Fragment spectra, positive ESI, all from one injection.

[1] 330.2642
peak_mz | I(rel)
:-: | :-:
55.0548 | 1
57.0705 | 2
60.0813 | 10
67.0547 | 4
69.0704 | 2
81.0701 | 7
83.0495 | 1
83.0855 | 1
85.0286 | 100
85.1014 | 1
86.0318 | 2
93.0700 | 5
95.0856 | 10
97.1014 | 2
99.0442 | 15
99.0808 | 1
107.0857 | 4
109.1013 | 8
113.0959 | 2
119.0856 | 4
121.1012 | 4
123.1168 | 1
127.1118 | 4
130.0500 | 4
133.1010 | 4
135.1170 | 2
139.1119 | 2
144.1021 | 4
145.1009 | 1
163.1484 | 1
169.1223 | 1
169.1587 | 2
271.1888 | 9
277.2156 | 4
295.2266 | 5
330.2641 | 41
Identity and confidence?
acylcarnitine; CAR 11:0; C18H35NO4; [M+H]+. RT = 4.4 min.
Annotated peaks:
  m/z 330.2641 C18H36NO4+ precursor
  m/z 295.2266 C18H31O3+ (loss of H2O + NH3)
  m/z 277.2156 C18H29O2+ (loss of 2 H2O + NH3)
  m/z 133.1010 C10H13+ (loss of C8H23NO4)
  m/z 130.0500 C5H8NO3+
  m/z 109.1013 C8H13+
  m/z 107.0857 C8H11+
  m/z 99.0442 C5H7O2+
  m/z 95.0856 C7H11+
  m/z 93.0700 C7H9+
  m/z 85.0286 C4H5O2+
  m/z 81.0701 C6H9+
  m/z 67.0547 C5H7+
  m/z 60.0813 C3H10N+

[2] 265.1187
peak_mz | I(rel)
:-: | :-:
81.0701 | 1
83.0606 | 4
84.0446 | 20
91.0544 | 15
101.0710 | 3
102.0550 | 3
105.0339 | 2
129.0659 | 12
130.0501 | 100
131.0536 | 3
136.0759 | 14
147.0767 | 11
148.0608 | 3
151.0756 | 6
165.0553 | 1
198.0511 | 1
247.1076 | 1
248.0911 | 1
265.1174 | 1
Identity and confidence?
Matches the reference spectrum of Phenylacetylglutamine. Formula C13H16N2O4, ion [M+H]+, structure NC(=O)CCC(NC(=O)Cc1ccccc1)C(=O)O. Belongs to Organic acids and derivatives / Carboxylic acids and derivatives. RT = 4.6 min.
Annotated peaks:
  m/z 265.1174 C13H17N2O4+ precursor
  m/z 248.0911 C13H14NO4+ (loss of NH3)
  m/z 247.1076 C13H15N2O3+ (loss of H2O)
  m/z 147.0767 C5H11N2O3+ from *NC(CCC(N)=O)C(=O)O
  m/z 136.0759 C8H10NO+ from *NC(=O)Cc1ccccc1
  m/z 130.0501 C5H8NO3+ from *C(CCC(N)=O)C(=O)O
  m/z 129.0659 C5H9N2O2+ (loss of C8H8O2)
  m/z 102.0550 C4H8NO2+ (loss of C9H9NO2)
  m/z 101.0710 C4H9N2O+ (loss of C9H8O3)
  m/z 91.0544 C7H7+ benzyl/tropylium
  m/z 84.0446 C4H6NO+ (loss of C9H11NO3)
  m/z 83.0606 C4H7N2+ (loss of C9H10O4)

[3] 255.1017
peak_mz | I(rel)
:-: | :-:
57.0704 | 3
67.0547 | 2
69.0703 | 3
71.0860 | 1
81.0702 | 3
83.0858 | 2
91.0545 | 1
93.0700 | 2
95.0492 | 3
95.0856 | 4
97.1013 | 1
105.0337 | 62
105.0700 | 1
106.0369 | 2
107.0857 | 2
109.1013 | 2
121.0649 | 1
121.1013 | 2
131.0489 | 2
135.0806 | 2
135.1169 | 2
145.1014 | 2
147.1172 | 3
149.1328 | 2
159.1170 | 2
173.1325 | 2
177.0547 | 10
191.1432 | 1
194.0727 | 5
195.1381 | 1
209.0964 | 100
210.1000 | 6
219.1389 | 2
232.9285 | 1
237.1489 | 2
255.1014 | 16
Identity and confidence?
Tentative: Ketoprofen (C16H14O3, [M+H]+), c1(C(C)C(=O)O)cccc(C(=O)c2ccccc2)c1, or a close isomer. Class: Benzenoids / Benzene and substituted derivatives. RT = 4.6 min.
Annotated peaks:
  m/z 255.1014 C16H15O3+ precursor
  m/z 209.0964 C15H13O+ (loss of CH2O2)
  m/z 177.0547 C10H9O3+ (loss of C6H6)
  m/z 131.0489 C9H7O+ (loss of C7H8O2)
  m/z 121.0649 C8H9O+ (loss of C8H6O2)
  m/z 105.0337 C7H5O+ (loss of C9H10O2)
  m/z 95.0492 C6H7O+ (loss of C10H8O2)
  m/z 93.0700 C7H9+ (loss of C9H6O3)

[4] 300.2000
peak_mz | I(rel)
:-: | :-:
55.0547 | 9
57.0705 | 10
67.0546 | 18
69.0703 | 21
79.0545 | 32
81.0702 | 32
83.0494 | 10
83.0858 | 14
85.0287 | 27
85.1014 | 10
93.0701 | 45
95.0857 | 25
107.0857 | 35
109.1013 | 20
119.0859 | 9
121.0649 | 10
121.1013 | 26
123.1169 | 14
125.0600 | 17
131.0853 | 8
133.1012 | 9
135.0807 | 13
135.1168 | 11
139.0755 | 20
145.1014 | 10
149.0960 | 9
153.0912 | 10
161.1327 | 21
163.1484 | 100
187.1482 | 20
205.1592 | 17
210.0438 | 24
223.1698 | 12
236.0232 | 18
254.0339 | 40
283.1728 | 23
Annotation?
Ion formula C16H30NO2S+; adduct and structure open. Confidence 0.93. RT = 4.4 min.
Annotated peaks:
  m/z 283.1728 C16H27O2S+ (loss of NH3)
  m/z 223.1698 C14H23O2+ (loss of C2H7NS)
  m/z 205.1592 C14H21O+ (loss of C2H9NOS)
  m/z 187.1482 C14H19+ (loss of C2H11NO2S)
  m/z 163.1484 C12H19+ (loss of C4H11NO2S)
  m/z 161.1327 C12H17+ (loss of C4H13NO2S)
  m/z 153.0912 C9H13O2+ (loss of C7H17NS)
  m/z 149.0960 C10H13O+ (loss of C6H17NOS)
  m/z 145.1014 C11H13+ (loss of C5H17NO2S)
  m/z 139.0755 C8H11O2+ (loss of C8H19NS)
  m/z 135.1168 C10H15+ (loss of C6H15NO2S)
  m/z 135.0807 C9H11O+ (loss of C7H19NOS)
  m/z 133.1012 C10H13+ (loss of C6H17NO2S)
  m/z 131.0853 C10H11+ (loss of C6H19NO2S)
  m/z 125.0600 C7H9O2+ (loss of C9H21NS)
  m/z 123.1169 C9H15+ (loss of C7H15NO2S)
  m/z 121.1013 C9H13+ (loss of C7H17NO2S)
  m/z 121.0649 C8H9O+ (loss of C8H21NOS)
  m/z 119.0859 C9H11+ (loss of C7H19NO2S)
  m/z 109.1013 C8H13+ (loss of C8H17NO2S)
  m/z 107.0857 C8H11+ (loss of C8H19NO2S)
  m/z 95.0857 C7H11+
  m/z 93.0701 C7H9+
  m/z 85.1014 C6H13+
  m/z 85.0287 C4H5O2+
  m/z 83.0858 C6H11+
  m/z 83.0494 C5H7O+
  m/z 81.0702 C6H9+
  m/z 79.0545 C6H7+
  m/z 69.0703 C5H9+
  m/z 67.0546 C5H7+
  m/z 57.0705 C4H9+
  m/z 55.0547 C4H7+

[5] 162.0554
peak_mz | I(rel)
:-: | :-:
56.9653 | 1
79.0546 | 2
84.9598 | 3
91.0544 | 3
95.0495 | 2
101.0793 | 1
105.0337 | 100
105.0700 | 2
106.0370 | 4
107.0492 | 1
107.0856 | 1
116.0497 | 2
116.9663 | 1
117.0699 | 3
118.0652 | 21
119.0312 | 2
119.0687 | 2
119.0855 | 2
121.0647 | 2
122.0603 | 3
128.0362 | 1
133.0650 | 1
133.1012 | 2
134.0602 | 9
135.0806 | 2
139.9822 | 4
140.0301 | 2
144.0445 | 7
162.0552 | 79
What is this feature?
Ion formula C9H8NO2+; adduct and structure open. Confidence 0.99. RT = 4.3 min.
Annotated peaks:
  m/z 162.0552 C9H8NO2+ precursor
  m/z 144.0445 C9H6NO+ (loss of H2O)
  m/z 134.0602 C8H8NO+ (loss of CO)
  m/z 118.0652 C8H8N+ (loss of CO2)
  m/z 105.0337 C7H5O+ (loss of C2H3NO)

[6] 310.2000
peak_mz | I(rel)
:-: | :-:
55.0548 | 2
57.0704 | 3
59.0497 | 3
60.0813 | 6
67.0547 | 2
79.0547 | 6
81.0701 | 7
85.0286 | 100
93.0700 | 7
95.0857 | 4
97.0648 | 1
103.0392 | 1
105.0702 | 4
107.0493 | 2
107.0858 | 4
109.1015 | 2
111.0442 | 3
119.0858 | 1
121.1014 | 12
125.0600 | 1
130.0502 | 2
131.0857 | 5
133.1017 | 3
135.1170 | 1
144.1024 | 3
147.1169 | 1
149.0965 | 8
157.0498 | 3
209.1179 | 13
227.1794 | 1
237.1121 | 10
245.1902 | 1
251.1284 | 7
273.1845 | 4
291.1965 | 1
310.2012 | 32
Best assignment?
acylcarnitine; CAR 10:3; C17H27NO4; [M+H]+. RT = 4.5 min.
Annotated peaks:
  m/z 310.2012 C17H28NO4+ precursor
  m/z 251.1284 C14H19O4+ (loss of C3H9N)
  m/z 237.1121 C13H17O4+ (loss of C4H11N)
  m/z 209.1179 C12H17O3+ (loss of C5H11NO)
  m/z 149.0965 C10H13O+ (loss of C7H15NO3)
  m/z 131.0857 C10H11+ (loss of C7H17NO4)
  m/z 121.1014 C9H13+ (loss of C8H15NO4)
  m/z 107.0858 C8H11+
  m/z 105.0702 C8H9+
  m/z 93.0700 C7H9+
  m/z 85.0286 C4H5O2+
  m/z 81.0701 C6H9+
  m/z 79.0547 C6H7+
  m/z 60.0813 C3H10N+

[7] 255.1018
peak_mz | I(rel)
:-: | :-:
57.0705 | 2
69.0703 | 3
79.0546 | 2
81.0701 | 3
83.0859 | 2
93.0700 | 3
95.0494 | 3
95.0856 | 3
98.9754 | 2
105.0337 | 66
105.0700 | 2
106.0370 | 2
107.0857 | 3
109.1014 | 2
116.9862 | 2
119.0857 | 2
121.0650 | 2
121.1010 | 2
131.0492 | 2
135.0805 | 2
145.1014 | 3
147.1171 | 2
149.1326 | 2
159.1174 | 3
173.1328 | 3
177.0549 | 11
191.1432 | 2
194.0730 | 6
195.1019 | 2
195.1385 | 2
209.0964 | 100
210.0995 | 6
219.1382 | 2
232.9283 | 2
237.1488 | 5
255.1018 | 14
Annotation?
C16H14O3, [M+H]+: Ketoprofen or an isomer (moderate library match). CC(C(=O)O)c1cccc(C(=O)c2ccccc2)c1. Class: Benzenoids > Benzene and substituted derivatives. RT = 4.4 min.
Annotated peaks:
  m/z 255.1018 C16H15O3+ precursor
  m/z 209.0964 C15H13O+ (loss of CH2O2)
  m/z 177.0549 C10H9O3+ (loss of C6H6)
  m/z 131.0492 C9H7O+ (loss of C7H8O2)
  m/z 105.0337 C7H5O+ (loss of C9H10O2)

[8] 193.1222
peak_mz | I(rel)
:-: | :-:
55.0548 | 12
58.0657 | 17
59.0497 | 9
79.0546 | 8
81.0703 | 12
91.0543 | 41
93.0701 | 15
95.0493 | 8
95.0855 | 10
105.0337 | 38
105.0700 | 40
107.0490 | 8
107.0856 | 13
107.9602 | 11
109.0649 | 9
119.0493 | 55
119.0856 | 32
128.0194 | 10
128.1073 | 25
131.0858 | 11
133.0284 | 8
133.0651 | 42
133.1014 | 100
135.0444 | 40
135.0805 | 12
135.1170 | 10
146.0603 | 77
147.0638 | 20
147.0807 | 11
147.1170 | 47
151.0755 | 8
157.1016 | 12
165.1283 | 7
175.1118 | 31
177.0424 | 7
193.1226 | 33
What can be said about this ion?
Ion formula C12H17O2+; adduct and structure open. Confidence 1.00. RT = 4.4 min.
Annotated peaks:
  m/z 193.1226 C12H17O2+ precursor
  m/z 175.1118 C12H15O+ (loss of H2O)
  m/z 165.1283 C11H17O+ (loss of CO)
  m/z 157.1016 C12H13+ (loss of 2 H2O)
  m/z 151.0755 C9H11O2+ (loss of C3H6)
  m/z 147.1170 C11H15+ (loss of CH2O2)
  m/z 147.0807 C10H11O+ (loss of C2H6O)
  m/z 135.1170 C10H15+ (loss of C2H2O2)
  m/z 135.0805 C9H11O+ (loss of C3H6O)
  m/z 135.0444 C8H7O2+ (loss of C4H10)
  m/z 133.1014 C10H13+ (loss of C2H4O2)
  m/z 133.0651 C9H9O+ (loss of C3H8O)
  m/z 131.0858 C10H11+ (loss of C2H6O2)
  m/z 119.0856 C9H11+ (loss of C3H6O2)
  m/z 119.0493 C8H7O+ (loss of C4H10O)
  m/z 109.0649 C7H9O+ (loss of C5H8O)
  m/z 107.0856 C8H11+ (loss of C4H6O2)
  m/z 107.0490 C7H7O+ (loss of C5H10O)
  m/z 105.0700 C8H9+ (loss of C4H8O2)
  m/z 105.0337 C7H5O+ (loss of C5H12O)
  m/z 95.0855 C7H11+ (loss of C5H6O2)
  m/z 95.0493 C6H7O+ (loss of C6H10O)
  m/z 93.0701 C7H9+ (loss of C5H8O2)
  m/z 91.0543 C7H7+ (loss of C5H10O2)
  m/z 81.0703 C6H9+ (loss of C6H8O2)
  m/z 79.0546 C6H7+ (loss of C6H10O2)
  m/z 59.0497 C3H7O+ (loss of C9H10O)
  m/z 55.0548 C4H7+ (loss of C8H10O2)

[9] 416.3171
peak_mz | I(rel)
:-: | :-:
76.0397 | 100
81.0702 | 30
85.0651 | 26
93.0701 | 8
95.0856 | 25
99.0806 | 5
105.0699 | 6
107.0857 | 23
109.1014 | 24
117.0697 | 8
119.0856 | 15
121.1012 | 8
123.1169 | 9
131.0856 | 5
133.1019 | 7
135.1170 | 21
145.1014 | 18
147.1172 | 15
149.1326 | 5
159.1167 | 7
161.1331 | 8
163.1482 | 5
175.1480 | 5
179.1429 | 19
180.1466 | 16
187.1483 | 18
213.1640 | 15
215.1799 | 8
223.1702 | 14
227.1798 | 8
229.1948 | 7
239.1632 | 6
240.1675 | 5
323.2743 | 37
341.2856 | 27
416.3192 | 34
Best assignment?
Ion formula C26H42NO3+; adduct and structure open. Confidence 1.00. RT = 4.5 min.
Annotated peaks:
  m/z 416.3192 C26H42NO3+ precursor
  m/z 341.2856 C24H37O+ (loss of C2H5NO2)
  m/z 323.2743 C24H35+ (loss of C2H7NO3)
  m/z 239.1632 C14H23O3+ (loss of C12H19N)
  m/z 229.1948 C17H25+ (loss of C9H17NO3)
  m/z 227.1798 C17H23+ (loss of C9H19NO3)
  m/z 223.1702 C14H23O2+ (loss of C12H19NO)
  m/z 215.1799 C16H23+
  m/z 213.1640 C16H21+
  m/z 187.1483 C14H19+
  m/z 179.1429 C12H19O+
  m/z 175.1480 C13H19+
  m/z 163.1482 C12H19+
  m/z 161.1331 C12H17+
  m/z 159.1167 C12H15+
  m/z 149.1326 C11H17+
  m/z 147.1172 C11H15+
  m/z 145.1014 C11H13+
  m/z 135.1170 C10H15+
  m/z 133.1019 C10H13+
  m/z 131.0856 C10H11+
  m/z 123.1169 C9H15+
  m/z 121.1012 C9H13+
  m/z 119.0856 C9H11+
  m/z 117.0697 C9H9+
  m/z 109.1014 C8H13+
  m/z 107.0857 C8H11+
  m/z 105.0699 C8H9+
  m/z 99.0806 C6H11O+
  m/z 95.0856 C7H11+
  m/z 93.0701 C7H9+
  m/z 85.0651 C5H9O+
  m/z 81.0702 C6H9+
  m/z 76.0397 C2H6NO2+

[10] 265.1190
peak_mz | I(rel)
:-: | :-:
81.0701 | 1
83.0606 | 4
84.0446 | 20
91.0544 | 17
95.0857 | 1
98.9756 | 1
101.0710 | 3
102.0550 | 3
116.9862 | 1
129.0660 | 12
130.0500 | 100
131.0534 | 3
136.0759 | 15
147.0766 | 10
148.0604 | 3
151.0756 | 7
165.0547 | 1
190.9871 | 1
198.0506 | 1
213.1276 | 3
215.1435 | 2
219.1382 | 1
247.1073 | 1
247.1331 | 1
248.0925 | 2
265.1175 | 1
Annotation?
[M+H]+, C13H16N2O4, NC(=O)CCC(NC(=O)Cc1ccccc1)C(=O)O, Phenylacetylglutamine [level 2]. Belongs to Organic acids and derivatives / Carboxylic acids and derivatives. RT = 4.4 min.
Annotated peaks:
  m/z 265.1175 C13H17N2O4+ precursor
  m/z 248.0925 C13H14NO4+ (loss of NH3)
  m/z 247.1073 C13H15N2O3+ (loss of H2O)
  m/z 147.0766 C5H11N2O3+ from *NC(CCC(N)=O)C(=O)O
  m/z 136.0759 C8H10NO+ from *NC(=O)Cc1ccccc1
  m/z 130.0500 C5H8NO3+ from *C(CCC(N)=O)C(=O)O
  m/z 129.0660 C5H9N2O2+ (loss of C8H8O2)
  m/z 102.0550 C4H8NO2+ (loss of C9H9NO2)
  m/z 101.0710 C4H9N2O+ (loss of C9H8O3)
  m/z 91.0544 C7H7+ benzyl/tropylium
  m/z 84.0446 C4H6NO+ (loss of C9H11NO3)
  m/z 83.0606 C4H7N2+ (loss of C9H10O4)

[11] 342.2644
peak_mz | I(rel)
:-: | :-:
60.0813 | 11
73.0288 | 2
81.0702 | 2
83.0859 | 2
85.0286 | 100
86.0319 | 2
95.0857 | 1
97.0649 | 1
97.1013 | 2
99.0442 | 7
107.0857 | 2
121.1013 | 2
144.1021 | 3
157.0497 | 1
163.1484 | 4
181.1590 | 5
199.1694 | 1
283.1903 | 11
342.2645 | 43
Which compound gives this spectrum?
Fragments are those of a acylcarnitine. Mass fits CAR 12:1, C19H35NO4, as [M+H]+. RT = 4.4 min.
Annotated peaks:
  m/z 342.2645 C19H36NO4+ precursor
  m/z 283.1903 C16H27O4+ (loss of C3H9N)
  m/z 181.1590 C12H21O+ (loss of C7H15NO3)
  m/z 99.0442 C5H7O2+
  m/z 85.0286 C4H5O2+
  m/z 60.0813 C3H10N+

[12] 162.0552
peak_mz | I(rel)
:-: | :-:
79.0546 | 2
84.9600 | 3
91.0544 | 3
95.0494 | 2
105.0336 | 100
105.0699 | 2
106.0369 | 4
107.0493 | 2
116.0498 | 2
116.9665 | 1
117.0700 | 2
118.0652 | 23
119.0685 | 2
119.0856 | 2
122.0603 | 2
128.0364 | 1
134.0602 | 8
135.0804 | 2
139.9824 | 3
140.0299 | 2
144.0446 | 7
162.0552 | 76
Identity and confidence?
Ion formula C9H8NO2+; adduct and structure open. Confidence 0.99. RT = 4.5 min.
Annotated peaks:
  m/z 162.0552 C9H8NO2+ precursor
  m/z 144.0446 C9H6NO+ (loss of H2O)
  m/z 134.0602 C8H8NO+ (loss of CO)
  m/z 118.0652 C8H8N+ (loss of CO2)
  m/z 105.0336 C7H5O+ (loss of C2H3NO)

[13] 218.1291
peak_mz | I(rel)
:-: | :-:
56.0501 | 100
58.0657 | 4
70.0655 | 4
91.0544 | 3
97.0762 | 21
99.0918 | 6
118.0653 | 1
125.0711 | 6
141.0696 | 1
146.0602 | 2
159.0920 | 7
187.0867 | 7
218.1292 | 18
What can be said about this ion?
Neutral formula C12H15N3O ([M+H]+); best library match Noramidopyrine, SMILES CNc1c(C)n(C)n(-c2ccccc2)c1=O. (Azoles). RT = 4.3 min.
Annotated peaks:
  m/z 218.1292 C12H16N3O+ precursor
  m/z 159.0920 C10H11N2+ (loss of C2H5NO)
  m/z 97.0762 C5H9N2+ (loss of C7H7NO)
  m/z 70.0655 C4H8N+ (loss of C8H8N2O)
  m/z 58.0657 C3H8N+ (loss of C9H8N2O)
  m/z 56.0501 C3H6N+ (loss of C9H10N2O)

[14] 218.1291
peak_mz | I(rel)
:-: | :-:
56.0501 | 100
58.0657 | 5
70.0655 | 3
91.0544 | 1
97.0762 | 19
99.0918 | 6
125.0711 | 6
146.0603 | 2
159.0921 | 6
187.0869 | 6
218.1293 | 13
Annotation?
C12H15N3O, seen as [M+H]+. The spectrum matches Noramidopyrine, CNc1c(C)n(C)n(-c2ccccc2)c1=O (MSI level 2). RT = 4.5 min.
Annotated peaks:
  m/z 218.1293 C12H16N3O+ precursor
  m/z 159.0921 C10H11N2+ (loss of C2H5NO)
  m/z 97.0762 C5H9N2+ (loss of C7H7NO)
  m/z 70.0655 C4H8N+ (loss of C8H8N2O)
  m/z 58.0657 C3H8N+ (loss of C9H8N2O)
  m/z 56.0501 C3H6N+ (loss of C9H10N2O)

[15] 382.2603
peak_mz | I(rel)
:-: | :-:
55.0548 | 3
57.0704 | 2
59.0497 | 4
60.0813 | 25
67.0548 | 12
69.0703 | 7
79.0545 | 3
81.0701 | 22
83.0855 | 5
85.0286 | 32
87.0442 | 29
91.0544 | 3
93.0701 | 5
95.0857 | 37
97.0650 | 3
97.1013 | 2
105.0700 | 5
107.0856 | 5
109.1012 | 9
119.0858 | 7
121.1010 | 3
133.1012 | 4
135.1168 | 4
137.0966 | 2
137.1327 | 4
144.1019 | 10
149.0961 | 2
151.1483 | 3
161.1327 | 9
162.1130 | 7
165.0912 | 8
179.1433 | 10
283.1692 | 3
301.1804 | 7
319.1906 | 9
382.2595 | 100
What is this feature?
CAR 14:3;O, C21H35NO5, [M+H]+; acylcarnitine by its class-specific fragments. RT = 4.3 min.
Annotated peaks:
  m/z 382.2595 C21H36NO5+ precursor
  m/z 319.1906 C19H27O4+ (loss of C2H9NO)
  m/z 301.1804 C19H25O3+ (loss of C2H11NO2)
  m/z 283.1692 C19H23O2+ (loss of C2H13NO3)
  m/z 179.1433 C12H19O+
  m/z 165.0912 C10H13O2+
  m/z 162.1130 C7H16NO3+
  m/z 161.1327 C12H17+
  m/z 151.1483 C11H19+
  m/z 149.0961 C10H13O+
  m/z 144.1019 C7H14NO2+
  m/z 137.1327 C10H17+
  m/z 137.0966 C9H13O+
  m/z 135.1168 C10H15+
  m/z 133.1012 C10H13+
  m/z 121.1010 C9H13+
  m/z 119.0858 C9H11+
  m/z 109.1012 C8H13+
  m/z 107.0856 C8H11+
  m/z 105.0700 C8H9+
  m/z 97.1013 C7H13+
  m/z 97.0650 C6H9O+
  m/z 95.0857 C7H11+
  m/z 93.0701 C7H9+
  m/z 91.0544 C7H7+
  m/z 87.0442 C4H7O2+
  m/z 85.0286 C4H5O2+
  m/z 83.0855 C6H11+
  m/z 81.0701 C6H9+
  m/z 79.0545 C6H7+
  m/z 69.0703 C5H9+
  m/z 67.0548 C5H7+
  m/z 60.0813 C3H10N+
  m/z 59.0497 C3H7O+
  m/z 57.0704 C4H9+
  m/z 55.0548 C4H7+

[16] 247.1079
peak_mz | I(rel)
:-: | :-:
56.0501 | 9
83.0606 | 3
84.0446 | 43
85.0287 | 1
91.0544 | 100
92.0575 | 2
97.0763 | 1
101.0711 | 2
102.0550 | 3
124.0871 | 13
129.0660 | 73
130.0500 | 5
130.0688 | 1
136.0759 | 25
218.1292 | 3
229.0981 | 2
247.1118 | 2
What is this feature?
Neutral formula C13H14N2O3 ([M+H]+); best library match Antineoplaston A10, SMILES C1(NC(=O)Cc2ccccc2)CCC(=O)NC1=O. RT = 4.5 min.
Annotated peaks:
  m/z 229.0981 C13H13N2O2+ (loss of H2O)
  m/z 136.0759 C8H10NO+ from *NC(=O)Cc1ccccc1
  m/z 129.0660 C5H9N2O2+ from *NC1CCC(=O)NC1=O
  m/z 101.0711 C4H9N2O+ (loss of C9H6O2)
  m/z 91.0544 C7H7+ benzyl/tropylium
  m/z 84.0446 C4H6NO+ (loss of C9H9NO2)
  m/z 83.0606 C4H7N2+ (loss of C9H8O3)
  m/z 56.0501 C3H6N+ (loss of C10H9NO3)

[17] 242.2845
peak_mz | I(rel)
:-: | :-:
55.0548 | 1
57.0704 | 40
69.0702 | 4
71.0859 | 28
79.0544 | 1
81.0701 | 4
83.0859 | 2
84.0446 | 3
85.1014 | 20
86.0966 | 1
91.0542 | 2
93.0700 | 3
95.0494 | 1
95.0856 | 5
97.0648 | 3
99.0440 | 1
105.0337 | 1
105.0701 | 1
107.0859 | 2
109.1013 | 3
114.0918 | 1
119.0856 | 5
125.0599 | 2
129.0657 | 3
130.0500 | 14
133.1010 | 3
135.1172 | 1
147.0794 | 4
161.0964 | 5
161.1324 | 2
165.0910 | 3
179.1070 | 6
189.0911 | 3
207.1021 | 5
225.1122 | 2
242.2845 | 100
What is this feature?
Ion formula C16H36N+; adduct and structure open. Likely class: Organonitrogen compounds. Confidence 1.00. RT = 4.6 min.
Annotated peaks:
  m/z 242.2845 C16H36N+ precursor
  m/z 85.1014 C6H13+ (loss of C10H23N)
  m/z 71.0859 C5H11+ (loss of C11H25N)
  m/z 69.0702 C5H9+ (loss of C11H27N)
  m/z 57.0704 C4H9+ (loss of C12H27N)

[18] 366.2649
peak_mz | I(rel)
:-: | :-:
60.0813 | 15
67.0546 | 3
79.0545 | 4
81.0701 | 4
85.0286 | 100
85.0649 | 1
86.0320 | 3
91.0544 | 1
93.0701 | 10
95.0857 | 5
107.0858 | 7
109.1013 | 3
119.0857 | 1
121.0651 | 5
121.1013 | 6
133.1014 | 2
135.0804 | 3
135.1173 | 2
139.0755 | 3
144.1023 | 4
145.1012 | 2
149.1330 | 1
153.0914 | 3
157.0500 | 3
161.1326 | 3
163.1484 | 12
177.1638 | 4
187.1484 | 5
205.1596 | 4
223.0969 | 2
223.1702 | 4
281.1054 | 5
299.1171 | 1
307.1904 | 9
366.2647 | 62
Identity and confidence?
acylcarnitine; CAR 14:3; C21H35NO4; [M+H]+. RT = 4.6 min.
Annotated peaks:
  m/z 366.2647 C21H36NO4+ precursor
  m/z 307.1904 C18H27O4+ (loss of C3H9N)
  m/z 205.1596 C14H21O+ (loss of C7H15NO3)
  m/z 187.1484 C14H19+ (loss of C7H17NO4)
  m/z 163.1484 C12H19+
  m/z 121.1013 C9H13+
  m/z 121.0651 C8H9O+
  m/z 107.0858 C8H11+
  m/z 95.0857 C7H11+
  m/z 93.0701 C7H9+
  m/z 85.0286 C4H5O2+
  m/z 81.0701 C6H9+
  m/z 60.0813 C3H10N+

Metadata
Organism or sample type: Homo sapiens
Acquired on: Q Exactive
Preparation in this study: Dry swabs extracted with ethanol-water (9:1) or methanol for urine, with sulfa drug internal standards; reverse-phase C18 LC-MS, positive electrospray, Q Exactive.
Extract: methanol
Material: urine
Method: C18 positive ESI, Q Exactive
Clinical group: healthy
Data set: Amerindians UrbanizationGradient
Accession: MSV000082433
